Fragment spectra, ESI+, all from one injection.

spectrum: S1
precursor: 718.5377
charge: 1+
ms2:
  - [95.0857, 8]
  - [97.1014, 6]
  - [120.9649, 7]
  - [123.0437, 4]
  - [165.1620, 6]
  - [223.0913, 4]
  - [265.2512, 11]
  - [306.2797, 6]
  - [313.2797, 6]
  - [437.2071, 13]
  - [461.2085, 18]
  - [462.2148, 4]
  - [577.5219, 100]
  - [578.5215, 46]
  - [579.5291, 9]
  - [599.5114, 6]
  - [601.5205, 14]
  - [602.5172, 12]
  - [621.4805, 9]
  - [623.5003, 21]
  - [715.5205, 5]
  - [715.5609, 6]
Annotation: [M+H]+ of PE 34:1, C39H76NO8P (rule-based lipid annotation). Observed at 679 s.
Annotated peaks: 623.5003 C34H72O7P+ loss of C5H5NO; 306.2797 C20H36NO+; 123.0437 C7H7O2+; 97.1014 C7H13+; 95.0857 C7H11+

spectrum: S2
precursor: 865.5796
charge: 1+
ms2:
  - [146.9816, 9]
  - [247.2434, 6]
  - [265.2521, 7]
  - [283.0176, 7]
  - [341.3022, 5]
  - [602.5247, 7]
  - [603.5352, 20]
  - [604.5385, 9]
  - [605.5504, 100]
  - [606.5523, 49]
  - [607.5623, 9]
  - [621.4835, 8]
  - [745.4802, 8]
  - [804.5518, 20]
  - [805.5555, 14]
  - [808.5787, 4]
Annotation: C45H86O13P+; most likely C45H85O13P as [M+H]+. No structure assigned. Likely class: Glycerophospholipids. Observed at 600 s.
Annotated peaks: 804.5518 C43H81O11P+•; 621.4835 C34H70O7P+; 605.5504 C39H73O4+; 603.5352 C39H71O4+; 265.2521 C18H33O+

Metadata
Mass spectrometer: maXis
Sample: blank injection
Sample: material: food; extract: ethanol; method: C18 RP-UPLC, Bruker maXis Impact QTOF
Study: ONR - Human Diet - QTOF
